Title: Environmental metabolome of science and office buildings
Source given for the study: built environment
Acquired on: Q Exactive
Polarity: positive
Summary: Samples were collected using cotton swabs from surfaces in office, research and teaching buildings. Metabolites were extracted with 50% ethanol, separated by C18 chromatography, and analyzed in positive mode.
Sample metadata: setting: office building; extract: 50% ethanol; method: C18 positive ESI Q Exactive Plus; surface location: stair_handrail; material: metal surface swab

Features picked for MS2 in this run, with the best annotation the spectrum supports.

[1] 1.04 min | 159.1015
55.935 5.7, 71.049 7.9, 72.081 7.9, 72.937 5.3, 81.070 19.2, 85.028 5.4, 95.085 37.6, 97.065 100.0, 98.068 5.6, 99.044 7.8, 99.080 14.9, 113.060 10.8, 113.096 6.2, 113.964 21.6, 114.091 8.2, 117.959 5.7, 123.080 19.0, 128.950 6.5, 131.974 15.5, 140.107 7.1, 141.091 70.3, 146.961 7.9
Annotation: Likely formula C8H14O3 ([M+H]+, ion C8H15O3+).
Peaks:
- 141.091 C8H13O2+
- 123.080 C8H11O+
- 113.096 C7H13O+
- 113.060 C6H9O2+
- 99.080 C6H11O+
- 99.044 C5H7O2+
- 97.065 C6H9O+
- 95.085 C7H11+
- 85.028 C4H5O2+
- 81.070 C6H9+
- 71.049 C4H7O+

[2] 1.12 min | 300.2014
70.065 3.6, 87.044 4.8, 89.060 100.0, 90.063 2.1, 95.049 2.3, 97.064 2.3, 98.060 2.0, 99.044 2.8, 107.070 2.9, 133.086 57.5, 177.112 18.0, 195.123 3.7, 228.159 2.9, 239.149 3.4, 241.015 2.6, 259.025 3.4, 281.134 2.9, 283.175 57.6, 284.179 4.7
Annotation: Best structure, with high confidence: Hexaethylene glycol, OCCOCCOCCOCCOCCOCCO (C12H26O7, [M+NH4]+). Likely class: Organooxygen compounds.
Candidates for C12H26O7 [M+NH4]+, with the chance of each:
- 0.92 Hexaethylene glycol, OCCOCCOCCOCCOCCOCCO
- 0.08 other
Peaks:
- 283.175 C12H27O7+
- 133.086 C6H13O3+
- 89.060 C4H9O2+
- 87.044 C4H7O2+

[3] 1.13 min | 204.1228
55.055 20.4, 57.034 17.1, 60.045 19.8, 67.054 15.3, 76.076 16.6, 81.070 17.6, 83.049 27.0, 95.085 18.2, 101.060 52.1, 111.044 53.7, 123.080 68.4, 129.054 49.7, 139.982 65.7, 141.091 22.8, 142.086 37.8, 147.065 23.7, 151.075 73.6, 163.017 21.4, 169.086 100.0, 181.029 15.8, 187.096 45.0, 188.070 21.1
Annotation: Composition C9H18NO4+; not identified further.
Peaks:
- 187.096 C9H15O4+
- 169.086 C9H13O3+
- 151.075 C9H11O2+
- 147.065 C6H11O4+
- 141.091 C8H13O2+
- 129.054 C6H9O3+
- 123.080 C8H11O+
- 111.044 C6H7O2+
- 101.060 C5H9O2+
- 95.085 C7H11+
- 83.049 C5H7O+
- 81.070 C6H9+
- 67.054 C5H7+
- 57.034 C3H5O+
- 55.055 C4H7+

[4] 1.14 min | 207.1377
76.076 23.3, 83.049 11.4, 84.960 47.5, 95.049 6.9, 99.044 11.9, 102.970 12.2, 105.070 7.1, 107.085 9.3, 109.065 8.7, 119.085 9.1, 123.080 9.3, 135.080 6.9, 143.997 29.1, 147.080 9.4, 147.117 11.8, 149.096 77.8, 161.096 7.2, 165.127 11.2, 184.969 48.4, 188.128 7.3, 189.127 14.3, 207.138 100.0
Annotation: Composition C13H19O2+; not identified further.
Peaks:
- 207.138 C13H19O2+ precursor
- 189.127 C13H17O+
- 165.127 C11H17O+
- 161.096 C11H13O+
- 149.096 C10H13O+
- 147.117 C11H15+
- 147.080 C10H11O+
- 135.080 C9H11O+
- 123.080 C8H11O+
- 119.085 C9H11+
- 109.065 C7H9O+
- 107.085 C8H11+
- 105.070 C8H9+
- 99.044 C5H7O2+
- 95.049 C6H7O+
- 83.049 C5H7O+

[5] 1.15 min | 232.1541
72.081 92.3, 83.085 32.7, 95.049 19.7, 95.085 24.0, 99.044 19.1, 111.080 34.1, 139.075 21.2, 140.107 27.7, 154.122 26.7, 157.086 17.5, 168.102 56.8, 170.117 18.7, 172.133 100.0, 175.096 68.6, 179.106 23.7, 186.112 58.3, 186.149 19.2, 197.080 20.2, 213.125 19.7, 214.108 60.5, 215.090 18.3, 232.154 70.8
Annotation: Composition C11H22NO4+; not identified further.
Peaks:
- 232.154 C11H22NO4+ precursor
- 186.149 C10H20NO2+
- 186.112 C9H16NO3+
- 179.106 C11H15O2+
- 175.096 C8H15O4+
- 172.133 C9H18NO2+
- 170.117 C9H16NO2+
- 168.102 C9H14NO2+
- 157.086 C8H13O3+
- 154.122 C9H16NO+
- 140.107 C8H14NO+
- 139.075 C8H11O2+
- 111.080 C7H11O+
- 99.044 C5H7O2+
- 95.085 C7H11+
- 95.049 C6H7O+
- 83.085 C6H11+
- 72.081 C4H10N+

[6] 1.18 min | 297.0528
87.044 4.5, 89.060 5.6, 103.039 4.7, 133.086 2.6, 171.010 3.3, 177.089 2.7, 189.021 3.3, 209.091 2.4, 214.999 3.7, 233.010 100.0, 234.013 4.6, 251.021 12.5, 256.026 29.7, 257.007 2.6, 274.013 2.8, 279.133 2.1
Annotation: No annotation.

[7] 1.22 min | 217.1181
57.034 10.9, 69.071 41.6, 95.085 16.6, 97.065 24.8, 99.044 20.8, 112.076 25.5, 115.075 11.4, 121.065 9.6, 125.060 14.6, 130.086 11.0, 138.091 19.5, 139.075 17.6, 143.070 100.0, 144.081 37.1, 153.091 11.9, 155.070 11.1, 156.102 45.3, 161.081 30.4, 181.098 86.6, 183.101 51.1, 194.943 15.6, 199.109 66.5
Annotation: Likely formula C9H16N2O4 ([M+H]+, ion C9H17N2O4+).
Peaks:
- 181.098 C9H13N2O2+
- 161.081 C7H13O4+
- 156.102 C8H14NO2+
- 155.070 C8H11O3+
- 143.070 C7H11O3+
- 139.075 C8H11O2+
- 138.091 C8H12NO+
- 130.086 C6H12NO2+
- 125.060 C7H9O2+
- 121.065 C8H9O+
- 115.075 C6H11O2+
- 112.076 C6H10NO+
- 99.044 C5H7O2+
- 97.065 C6H9O+
- 95.085 C7H11+
- 69.071 C5H9+
- 57.034 C3H5O+

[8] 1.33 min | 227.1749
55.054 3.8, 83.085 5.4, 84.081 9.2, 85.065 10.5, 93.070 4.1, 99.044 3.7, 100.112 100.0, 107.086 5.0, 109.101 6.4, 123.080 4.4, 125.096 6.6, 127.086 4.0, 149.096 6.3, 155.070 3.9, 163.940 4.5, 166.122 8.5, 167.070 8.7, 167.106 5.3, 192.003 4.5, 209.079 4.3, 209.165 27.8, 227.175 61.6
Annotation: Composition C12H23N2O2+; not identified further.
Peaks:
- 227.175 C12H23N2O2+ precursor
- 209.165 C12H21N2O+
- 167.106 C10H15O2+
- 166.122 C10H16NO+
- 149.096 C10H13O+
- 125.096 C8H13O+
- 123.080 C8H11O+
- 109.101 C8H13+
- 107.086 C8H11+
- 100.112 C6H14N+
- 93.070 C7H9+
- 85.065 C5H9O+
- 84.081 C5H10N+
- 83.085 C6H11+

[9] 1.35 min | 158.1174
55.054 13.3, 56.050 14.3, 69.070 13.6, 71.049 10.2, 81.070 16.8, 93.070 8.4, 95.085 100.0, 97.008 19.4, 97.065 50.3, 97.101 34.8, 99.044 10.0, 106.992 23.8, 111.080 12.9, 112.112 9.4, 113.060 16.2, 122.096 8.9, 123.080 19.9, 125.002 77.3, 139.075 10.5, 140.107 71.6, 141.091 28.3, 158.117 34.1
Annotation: Composition C8H16NO2+; not identified further.
Peaks:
- 158.117 C8H16NO2+ precursor
- 141.091 C8H13O2+
- 140.107 C8H14NO+
- 123.080 C8H11O+
- 122.096 C8H12N+
- 113.060 C6H9O2+
- 112.112 C7H14N+
- 111.080 C7H11O+
- 99.044 C5H7O2+
- 97.101 C7H13+
- 97.065 C6H9O+
- 95.085 C7H11+
- 93.070 C7H9+
- 81.070 C6H9+
- 71.049 C4H7O+
- 69.070 C5H9+
- 56.050 C3H6N+
- 55.054 C4H7+

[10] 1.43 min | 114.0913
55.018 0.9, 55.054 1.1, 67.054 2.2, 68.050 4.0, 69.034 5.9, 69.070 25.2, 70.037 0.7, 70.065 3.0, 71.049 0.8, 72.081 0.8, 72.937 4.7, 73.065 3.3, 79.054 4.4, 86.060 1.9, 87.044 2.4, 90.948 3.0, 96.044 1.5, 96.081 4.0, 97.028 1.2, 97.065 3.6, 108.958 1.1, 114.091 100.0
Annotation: Composition C6H12NO+; not identified further.
Peaks:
- 114.091 C6H12NO+ precursor
- 97.065 C6H9O+
- 96.081 C6H10N+
- 86.060 C4H8NO+
- 79.054 C6H7+
- 73.065 C4H9O+
- 70.065 C4H8N+
- 69.070 C5H9+
- 69.034 C4H5O+
- 68.050 C4H6N+
- 67.054 C5H7+
- 55.054 C4H7+

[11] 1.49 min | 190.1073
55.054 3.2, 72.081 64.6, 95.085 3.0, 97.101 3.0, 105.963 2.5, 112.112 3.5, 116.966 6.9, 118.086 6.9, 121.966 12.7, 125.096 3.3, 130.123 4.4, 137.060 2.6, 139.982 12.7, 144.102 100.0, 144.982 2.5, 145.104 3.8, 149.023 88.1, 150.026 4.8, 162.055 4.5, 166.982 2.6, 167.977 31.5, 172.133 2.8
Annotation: Composition C8H16NO4+; not identified further.
Peaks:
- 144.102 C7H14NO2+
- 118.086 C5H12NO2+
- 72.081 C4H10N+

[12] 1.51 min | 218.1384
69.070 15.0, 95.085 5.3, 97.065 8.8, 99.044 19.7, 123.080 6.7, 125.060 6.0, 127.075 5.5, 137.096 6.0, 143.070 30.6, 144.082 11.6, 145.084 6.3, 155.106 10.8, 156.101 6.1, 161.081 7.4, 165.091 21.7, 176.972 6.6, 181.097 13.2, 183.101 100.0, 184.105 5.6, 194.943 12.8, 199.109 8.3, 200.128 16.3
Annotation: Composition C10H20NO4+; not identified further.
Peaks:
- 200.128 C10H18NO3+
- 183.101 C10H15O3+
- 165.091 C10H13O2+
- 161.081 C7H13O4+
- 156.101 C8H14NO2+
- 155.106 C9H15O2+
- 143.070 C7H11O3+
- 137.096 C9H13O+
- 127.075 C7H11O2+
- 125.060 C7H9O2+
- 123.080 C8H11O+
- 99.044 C5H7O2+
- 97.065 C6H9O+
- 95.085 C7H11+
- 69.070 C5H9+
